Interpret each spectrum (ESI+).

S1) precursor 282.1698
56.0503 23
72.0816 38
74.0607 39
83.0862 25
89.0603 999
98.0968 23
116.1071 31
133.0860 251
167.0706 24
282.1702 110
Composition C15H24NO4+; not identified further. Eluted at 124 s.

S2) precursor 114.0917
53.0395 34 C4H5+ (loss of C2H7NO)
55.0551 106 C4H7+ (loss of C2H5NO)
69.0707 124 C5H9+ (loss of CH3NO)
71.0497 25 C4H7O+ (loss of C2H5N)
79.0549 63 C6H7+ (loss of H2O + NH3)
81.0342 36
85.0653 25 C5H9O+ (loss of CH3N)
96.0811 32 C6H10N+ (loss of H2O)
97.1018 28
114.0916 999 C6H12NO+ (precursor)
Ion C6H12NO+, likely [M+H]+ of C6H11NO; structure open. Eluted at 123 s.
Chance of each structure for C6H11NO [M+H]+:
Caprolactam, OC1=NCCCCC1: 45%
not listed: 55%

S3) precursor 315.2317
81.0705 367 C6H9+
93.0704 603 C7H9+
109.1014 182 C8H13+
135.1168 611 C10H15+
181.1222 183 C11H17O2+
193.1223 999 C12H17O2+
233.1539 217 C15H21O2+ (loss of C6H10)
235.1693 234 C15H23O2+ (loss of C6H8)
259.1691 410 C17H23O2+ (loss of C4H8)
315.2314 979 C21H31O2+ (precursor)
Ion C21H31O2+, likely [M+H]+ of C21H30O2; structure open. Eluted at 62 s.
Chance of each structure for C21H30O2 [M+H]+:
delta9-Tetrahydrocannabinol, CCCCCc1cc(O)c2c(c1)OC(C)(C)C1CCC(C)=CC21: 21%
Cannabidiol, C=C(C)C1CCC(C)=CC1c1c(O)cc(CCCCC)cc1O: 19%
Isotetrahydrocannabinol, C=C(C)C1CCC2(C)CC1c1c(O)cc(CCCCC)cc1O2: 4%
C=C(C)C1CCC=C(C)C1c1c(O)cc(CCCCC)cc1O: 4%
CC=CC1CCC(C)=CC1c1c(O)cc(CCCCC)cc1O: 4%
not listed: 48%

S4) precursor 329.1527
89.0603 172
98.9847 108
101.0602 150 C5H9O2+
107.0858 72 C8H11+
145.0859 70 C7H13O3+
256.0636 999 C11H14NO4S+ (loss of C4H11N)
257.0671 132
271.1683 94
287.1634 74
329.1523 97 C15H25N2O4S+ (precursor)
tiapride, CCN(CC)CCNC(=O)c1cc(S(C)(=O)=O)ccc1OC or a close isomer (C15H24N2O4S, [M+H]+). Likely class: Benzene and substituted derivatives. Eluted at 102 s.
Chance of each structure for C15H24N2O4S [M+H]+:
tiapride, CCN(CC)CCNC(=O)c1cc(S(C)(=O)=O)ccc1OC: 25%
not listed: 75%

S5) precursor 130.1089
60.0565 999
70.0660 37
71.0611 306 C3H7N2+ (loss of CH5N3)
85.0515 183
88.0875 180 C3H10N3+ (loss of CH2N2)
113.0825 81 C4H9N4+ (loss of NH3)
130.1088 551 C4H12N5+ (precursor)
Ion C4H12N5+, likely [M+H]+ of C4H11N5; structure open. Likely class: Organonitrogen compounds. Eluted at 60 s.

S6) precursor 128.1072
55.0551 61 C4H7+ (loss of C3H7NO)
58.0660 50 C3H8N+ (loss of C4H6O)
69.0342 45 C4H5O+ (loss of C3H9N)
69.0706 54 C5H9+ (loss of C2H5NO)
72.0451 38 C3H6NO+ (loss of C4H8)
82.0658 38 C5H8N+ (loss of C2H6O)
83.0861 41 C6H11+ (loss of CH3NO)
100.0763 58 C5H10NO+ (loss of C2H4)
110.0966 53 C7H12N+ (loss of H2O)
128.1071 999 C7H14NO+ (precursor)
Composition C7H14NO+; not identified further. Eluted at 99 s.

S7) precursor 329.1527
74.0972 45 C4H12N+ (piece *N(CC)CC)
256.0635 999 C11H14NO4S+ (piece *CCNC(=O)c1cc(S(C)(=O)=O)ccc1OC)
257.0667 134
329.1526 103 C15H25N2O4S+ (precursor)
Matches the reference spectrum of tiapride. Formula C15H24N2O4S, ion [M+H]+, structure CCN(CC)CCNC(=O)c1cc(S(C)(=O)=O)ccc1OC. Stereochemistry is not determined. Compound class: Benzene and substituted derivatives. Eluted at 66 s.

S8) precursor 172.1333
67.0550 524 C5H7+
74.0608 85
83.0861 82 C6H11+ (loss of C3H7NO2)
95.0861 70 C7H11+ (loss of C2H7NO2)
109.1015 999 C8H13+ (loss of CH5NO2)
110.1048 84
119.0856 77 C9H11+ (loss of 2 H2O + NH3)
137.0960 54 C9H13O+ (loss of H2O + NH3)
155.1067 167 C9H15O2+ (loss of NH3)
172.1329 66 C9H18NO2+ (precursor)
Composition C9H18NO2+; not identified further. Eluted at 68 s.

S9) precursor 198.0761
69.0706 488 C5H9+
81.0704 124 C6H9+
83.0860 127 C6H11+
111.1174 154
124.0395 999 C6H6NO2+ (loss of C3H6O2)
142.0975 345
156.0656 338 C7H10NO3+ (loss of C2H2O)
166.0501 717 C8H8NO3+ (loss of CH4O)
184.0603 639 C8H10NO4+ (loss of CH2)
198.0762 151 C9H12NO4+ (precursor)
Composition C9H12NO4+; not identified further. Eluted at 134 s.

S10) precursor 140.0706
53.0395 210 C4H5+ (loss of C3H5NO2)
81.0341 135 C5H5O+ (loss of C2H5NO)
94.0656 107 C6H8N+ (loss of CH2O2)
95.0495 693 C6H7O+ (loss of CH3NO)
97.0652 349 C6H9O+ (loss of HNCO)
100.1124 101
105.0450 162
122.0601 999 C7H8NO+ (loss of H2O)
123.0635 93
140.0705 175 C7H10NO2+ (precursor)
Ion C7H10NO2+, likely [M+H]+ of C7H9NO2; structure open. Eluted at 85 s.
Chance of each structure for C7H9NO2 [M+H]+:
4-[amino(hydroxy)methyl]phenol, NC(O)c1ccc(O)cc1: 14%
not listed: 86%

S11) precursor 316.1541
81.0705 331 C6H9+
93.0703 569 C7H9+
107.0859 212 C8H11+
121.0649 504 C8H9O+
135.1168 676 C10H15+
181.1219 236 C11H17O2+
193.1223 999 C12H17O2+
196.0969 281 C10H14NO3+
235.1691 233
259.1692 399
Ion C18H22NO4+, likely [M+H]+ of C18H21NO4; structure open. Eluted at 148 s.

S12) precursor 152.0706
100.0248 80
106.0655 178 C7H8N+ (loss of CH2O2)
109.0650 63 C7H9O+ (loss of HNCO)
110.0604 385 C6H8NO+ (loss of C2H2O)
124.0758 63 C7H10NO+ (loss of CO)
128.0194 229
134.0601 999 C8H8NO+ (loss of H2O)
135.0441 613 C8H7O2+ (loss of NH3)
135.0634 81
152.0705 281 C8H10NO2+ (precursor)
Composition C8H10NO2+; not identified further. Eluted at 87 s.

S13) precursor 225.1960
58.0659 81 C3H8N+
69.0456 120 C3H5N2+
93.0705 95 C7H9+
113.9639 86
121.0652 75 C8H9O+
159.9696 76
165.0547 148
207.1855 999 C13H23N2+ (loss of H2O)
208.1886 137
225.1956 477 C13H25N2O+ (precursor)
Ion C13H25N2O+, likely [M+H]+ of C13H24N2O; structure open. Eluted at 54 s.
Chance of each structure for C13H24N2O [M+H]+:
1-(1H-imidazol-2-yl)decan-1-ol, CCCCCCCCCC(O)c1ncc[nH]1: 36%
1-(1H-imidazol-2-yl)decan-2-ol, CCCCCCCCC(O)Cc1ncc[nH]1: 12%
CCCCCCCCCC(O)c1cnc[nH]1 (in silico): 4%
not listed: 48%

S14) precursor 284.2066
57.0344 999 C3H5O+
59.0500 490 C3H7O+
73.0291 690 C3H5O2+
75.0448 640 C3H7O2+
89.0602 430 C4H9O2+
97.0652 162 C6H9O+
99.0808 237 C6H11O+
113.0600 175 C6H9O2+
115.0756 785 C6H11O2+
133.0859 611 C6H13O3+
Ion C12H30NO6+, likely [M+NH4]+ of C12H26O6; structure open. Eluted at 157 s.
Chance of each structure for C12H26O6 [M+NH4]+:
1-[2,3-bis(2-hydroxypropoxy)propoxy]propan-2-ol, CC(O)COCC(COCC(C)O)OCC(C)O: 30%
3-[2,3-bis(3-hydroxypropoxy)propoxy]propan-1-ol, OCCCOCC(COCCCO)OCCCO: 4%
not listed: 66%

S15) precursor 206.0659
57.0706 38
72.0451 113 C3H6NO+
87.0445 63 C4H7O2+
88.0398 193 C3H6NO2+
102.0553 321 C4H8NO2+
114.0553 64 C5H8NO2+ (loss of C2H4O4)
132.0652 94 C5H10NO3+ (loss of C2H2O3)
149.0232 245
160.0603 999 C6H10NO4+ (loss of CH2O2)
161.0634 52
Ion C7H12NO6+, likely [M+H]+ of C7H11NO6; structure open. Likely class: Carboxylic acids and derivatives. Eluted at 81 s.
Chance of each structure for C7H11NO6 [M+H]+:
2-[bis(carboxymethyl)amino]propanoic acid, CC(C(=O)O)N(CC(=O)O)CC(=O)O: 18%
CC(=CN(CC(=O)O)CC(=O)O)OO: 4%
not listed: 78%

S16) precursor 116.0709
55.0188 83 C3H3O+ (loss of C2H7NO)
56.0504 559 C3H6N+ (loss of C2H4O2)
57.0536 21
70.0659 55 C4H8N+ (loss of CH2O2)
71.0499 368 C4H7O+ (loss of CH3NO)
84.0450 999 C4H6NO+ (loss of CH4O)
85.0481 28
87.0446 62 C4H7O2+ (loss of CH3N)
99.0445 188 C5H7O2+ (loss of NH3)
116.0708 104 C5H10NO2+ (precursor)
Ion C5H10NO2+, likely [M+H]+ of C5H9NO2; structure open. Eluted at 87 s.
Chance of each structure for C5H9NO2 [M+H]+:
2-methoxy-3,4-dihydro-2H-pyrrol-5-ol, COC1CCC(O)=N1: 5%
methyl (E)-4-aminobut-2-enoate, COC(=O)C=CCN: 5%
not listed: 90%

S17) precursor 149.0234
59.0499 31
65.0392 27 C5H5+ (loss of C3O3)
73.0654 31
84.0449 22
93.0341 19 C6H5O+ (loss of C2O2)
97.0080 27
121.0286 179 C7H5O2+ (loss of CO)
121.0394 28
132.0808 18
149.0233 999 C8H5O3+ (precursor)
Composition C8H5O3+; not identified further. Eluted at 88 s.

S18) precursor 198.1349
69.0704 73 C5H9+
83.0860 24
86.0352 32
97.1016 29
114.0663 70 C4H8N3O+ (loss of C4H8N2)
128.0820 28 C5H10N3O+ (loss of C3H6N2)
142.0973 28 C6H12N3O+ (loss of C2H4N2)
156.0879 367 C5H10N5O+ (loss of C3H6)
157.0914 27
198.1352 999 C8H16N5O+ (precursor)
Ion C8H16N5O+, likely [M+H]+ of C8H15N5O; structure open. Eluted at 146 s.
Chance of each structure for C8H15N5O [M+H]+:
Atrazine-2-hydroxy, CCNc1nc(O)nc(NC(C)C)n1: 11%
not listed: 89%

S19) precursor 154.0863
67.0550 301 C5H7+ (loss of C3H5NO2)
72.9378 232
95.0496 415 C6H7O+ (loss of C2H5NO)
109.0651 784 C7H9O+ (loss of CH3NO)
112.0759 267 C6H10NO+ (loss of C2H2O)
113.9639 351
126.0915 489 C7H12NO+ (loss of CO)
131.9742 271
137.0598 274 C8H9O2+ (loss of NH3)
154.0862 999 C8H12NO2+ (precursor)
Composition C8H12NO2+; not identified further. Eluted at 95 s.

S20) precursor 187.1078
57.0344 116 C3H5O+
85.0766 863 C4H9N2+
86.0606 999 C4H8NO+
99.0444 99 C5H7O2+ (loss of C3H8N2O)
103.0869 453 C4H11N2O+ (loss of C4H4O2)
113.0601 174 C6H9O2+ (loss of C2H6N2O)
123.0808 99
127.0867 126 C6H11N2O+ (loss of C2H4O2)
145.0971 443 C6H13N2O2+ (loss of C2H2O)
170.1174 259
Ion C8H15N2O3+, likely [M+H]+ of C8H14N2O3; structure open. Eluted at 104 s.
Chance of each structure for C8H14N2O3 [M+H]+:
N-[2-(diacetylamino)ethyl]acetamide, CC(=O)NCCN(C(C)=O)C(C)=O: 29%
not listed: 71%

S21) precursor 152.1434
100.0247 140
105.0037 63
118.0350 55
128.0193 332
129.0204 55
130.0166 53
135.1168 999 C10H15+ (loss of NH3)
136.1201 101
146.0298 91
152.1433 917 C10H18N+ (precursor)
Composition C10H18N+; not identified further. Eluted at 154 s.

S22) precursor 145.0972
62.9299 94
84.9603 145
85.0766 211 C4H9N2+ (loss of C2H4O2)
86.0606 999 C4H8NO+ (loss of C2H5NO)
87.0639 36
88.0762 51 C4H10NO+ (loss of C2H3NO)
102.1279 21
102.9704 23
103.0869 200 C4H11N2O+ (loss of C2H2O)
121.9663 520
Composition C6H13N2O2+; not identified further. Likely class: Carboxylic acids and derivatives. May be an in-source fragment. Eluted at 103 s.

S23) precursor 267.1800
57.0343 999 C3H5O+
59.0500 436 C3H7O+
73.0291 403 C3H5O2+
73.0654 74 C4H9O+
75.0447 396 C3H7O2+
89.0601 76 C4H9O2+
97.0651 107 C6H9O+
113.0597 116 C6H9O2+
115.0755 276 C6H11O2+
133.0858 129 C6H13O3+
Ion C12H27O6+, likely [M+H]+ of C12H26O6; structure open. Eluted at 156 s.
Chance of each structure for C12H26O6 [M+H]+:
1-[2,3-bis(2-hydroxypropoxy)propoxy]propan-2-ol, CC(O)COCC(COCC(C)O)OCC(C)O: 9%
3-[2,3-bis(3-hydroxypropoxy)propoxy]propan-1-ol, OCCCOCC(COCCCO)OCCCO: 6%
not listed: 85%

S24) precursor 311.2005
71.0863 102 C5H11+
195.1165 67 C15H15+
223.1114 999 C16H15O+ (loss of C5H12O)
224.1147 115
237.1273 74 C17H17O+ (loss of C4H10O)
241.1217 327 C16H17O2+ (loss of C5H10)
293.1885 502
294.1932 91
295.1688 152 C20H23O2+ (loss of CH4)
311.1999 718 C21H27O2+ (precursor)
Composition C21H27O2+; not identified further. Likely class: Benzopyrans. Eluted at 91 s.

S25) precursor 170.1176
55.0551 327 C4H7+
79.0549 326 C6H7+ (loss of C3H9NO2)
83.0862 576 C6H11+ (loss of C3H5NO2)
97.1017 999 C7H13+ (loss of C2H3NO2)
107.0859 833 C8H11+ (loss of CH5NO2)
124.1123 483 C8H14N+ (loss of CH2O2)
125.0963 916 C8H13O+ (loss of CH3NO)
135.0806 364 C9H11O+ (loss of H2O + NH3)
142.1227 337 C8H16NO+ (loss of CO)
170.1174 569 C9H16NO2+ (precursor)
Composition C9H16NO2+; not identified further. Eluted at 68 s.

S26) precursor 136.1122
91.0547 999 C7H7+ (loss of C2H7N)
92.0581 64
136.1121 194 C9H14N+ (precursor)
Composition C9H14N+; not identified further. Eluted at 87 s.

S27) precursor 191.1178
59.0501 59 C3H7O+
128.0193 88
129.0660 158
130.0651 158 C9H8N+ (loss of C2H7NO)
132.0808 77 C9H10N+ (loss of C2H5NO)
149.0234 65
160.0756 999 C10H10NO+ (loss of CH5N)
161.0790 113
173.1072 76 C11H13N2+ (loss of H2O)
191.1177 410 C11H15N2O+ (precursor)
Ion C11H15N2O+, likely [M+H]+ of C11H14N2O; structure open. Likely class: Indoles and derivatives. Eluted at 85 s.
Chance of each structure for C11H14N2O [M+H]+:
alline, CN1CCC2(O)c3ccccc3NC12: 38%
N-Methylserotonin, CNCCc1c[nH]c2ccc(O)cc12: 8%
Cytisine, O=c1cccc2n1CC1CNCC2C1: 7%
Norpsilocin, CNCCc1c[nH]c2cccc(O)c12: 3%
not listed: 44%

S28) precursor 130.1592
53.0032 23
57.0708 271 C4H9+ (loss of C4H11N)
60.0565 128
71.0611 33
74.0971 47 C4H12N+ (loss of C4H8)
85.0515 21
85.1017 425 C6H13+ (loss of C2H7N)
86.1051 26
88.0876 18
130.1591 999 C8H20N+ (precursor)
Composition C8H20N+; not identified further. Likely class: Organonitrogen compounds. Eluted at 65 s.

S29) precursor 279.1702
57.0708 94 C4H9+
58.0661 38
86.0970 999 C5H12N+
87.1002 51
149.0233 879 C8H5O3+
150.0267 63
279.1707 65 C15H23N2O3+ (precursor)
Ion C15H23N2O3+, likely [M+H]+ of C15H22N2O3; structure open. Likely class: Carboxylic acids and derivatives. Eluted at 93 s.
Chance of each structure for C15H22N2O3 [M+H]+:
H-Ile-Phe, CCC(C)C(N)C(=O)NC(Cc1ccccc1)C(=O)O: 17%
H-Leu-Phe-OH, CC(C)CC(N)C(=O)NC(Cc1ccccc1)C(=O)O: 6%
not listed: 77%

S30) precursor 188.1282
67.0550 130 C5H7+
83.0862 174 C6H11+
97.1016 290 C7H13+ (loss of C2H5NO3)
107.0859 263 C8H11+ (loss of CH7NO3)
125.0962 414 C8H13O+ (loss of CH5NO2)
135.0805 279 C9H11O+ (loss of 2 H2O + NH3)
142.1227 272 C8H16NO+ (loss of CH2O2)
152.1071 115 C9H14NO+ (loss of 2 H2O)
153.0910 201 C9H13O2+ (loss of H2O + NH3)
170.1175 999 C9H16NO2+ (loss of H2O)
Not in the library, but it fragments like Azelaic acid (O=C(O)CCCCCCCC(=O)O) offset by -0.9840 = +HN -O. Ion C9H18NO3+, neutral C9H17NO3. The scaffold is a hypothesis. Eluted at 69 s.

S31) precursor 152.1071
91.0547 999 C7H7+ (loss of C2H7NO)
95.0496 74 C6H7O+ (loss of C3H7N)
100.0248 157
105.0036 72
111.0807 75 C7H11O+ (loss of C2H3N)
118.0353 72
128.0194 353
139.0502 76
146.0298 114
152.1070 289 C9H14NO+ (precursor)
Composition C9H14NO+; not identified further. Eluted at 97 s.

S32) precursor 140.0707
53.0395 173 C4H5+ (loss of C3H5NO2)
56.9657 81
81.0342 107 C5H5O+ (loss of C2H5NO)
94.0658 94 C6H8N+ (loss of CH2O2)
95.0496 635 C6H7O+ (loss of CH3NO)
97.0652 349 C6H9O+ (loss of HNCO)
100.1125 344
105.0450 190
122.0602 999 C7H8NO+ (loss of H2O)
140.0705 227 C7H10NO2+ (precursor)
Ion C7H10NO2+, likely [M+H]+ of C7H9NO2; structure open. Eluted at 113 s.
Chance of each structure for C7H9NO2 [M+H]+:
4-[amino(hydroxy)methyl]phenol, NC(O)c1ccc(O)cc1: 17%
not listed: 83%

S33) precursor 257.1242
72.0451 999 C3H6NO+
72.0816 121 C4H10N+
73.0485 34
89.0603 26
89.0716 20
112.0397 22
113.0712 49 C5H9N2O+
129.0660 155 C5H9N2O2+
240.1134 30
Composition C10H17N4O4+; not identified further. Eluted at 142 s.

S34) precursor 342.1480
58.0660 92 C3H8N+
84.0814 18 C5H10N+
98.0967 41 C6H12N+ (piece *C1CCCN1CC)
112.1123 779 C7H14N+ (piece *CC1CCCN1CC)
113.1158 48
136.0618 19
214.0165 72 C8H8NO4S+
221.1174 20
285.1478 27
342.1477 999 C15H24N3O4S+ (precursor)
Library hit: Sulpiride; C15H23N3O4S; [M+H]+; CCN1CCCC1CN=C(O)c1cc(S(N)(=O)=O)ccc1OC. Class: Benzenoids / Benzene and substituted derivatives. Eluted at 90 s.

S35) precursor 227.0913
96.0811 230
114.0915 148
125.0597 126 C7H9O2+
141.0003 178
153.0545 999 C8H9O3+ (loss of C3H6O2)
154.0575 83
169.0494 412 C8H9O4+ (loss of C3H6O)
170.0271 88
170.0572 185 C8H10O4+•
209.1646 204
Ion C11H15O5+, likely [M+H]+ of C11H14O5; structure open. Eluted at 116 s.
Chance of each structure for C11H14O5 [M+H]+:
2,6-dimethoxy-1-acetonylquinol, COC1=CC(=O)C=C(OC)C1(O)CC(C)=O: 48%
not listed: 52%

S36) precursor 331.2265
97.0652 271 C6H9O+
98.9845 334
107.0858 822 C8H11+
109.1014 880 C8H13+
135.0440 326 C8H7O2+
151.1115 292 C10H15O+
193.1222 584 C12H17O2+
205.1222 999 C13H17O2+
313.2155 411 C21H29O2+ (loss of H2O)
331.2274 347 C21H31O3+ (precursor)
Composition C21H31O3+; not identified further. Eluted at 145 s.

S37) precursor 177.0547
125.0026 36
149.0233 999 C8H5O3+ (loss of C2H4)
150.0269 95
159.0806 38
Monoethyl phthalate, CCOC(=O)c1ccccc1C(=O)O or a close isomer (C10H10O4, [M+H-H2O]+). Eluted at 76 s.
Chance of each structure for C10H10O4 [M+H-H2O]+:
Monoethyl phthalate, CCOC(=O)c1ccccc1C(=O)O: 46%
not listed: 54%

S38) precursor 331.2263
98.9847 162
107.0858 656 C8H11+
109.1015 993 C8H13+
135.0441 331 C8H7O2+
151.1117 290 C10H15O+
193.1222 484 C12H17O2+
205.1223 999 C13H17O2+
271.1693 182 C18H23O2+ (loss of C3H8O)
313.2153 395 C21H29O2+ (loss of H2O)
331.2262 364 C21H31O3+ (precursor)
Composition C21H31O3+; not identified further. Eluted at 71 s.

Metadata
Species named by the depositors: Water
Material: river water passive sampler extract
Method: in-house method, reversed-phase LC-HRMS
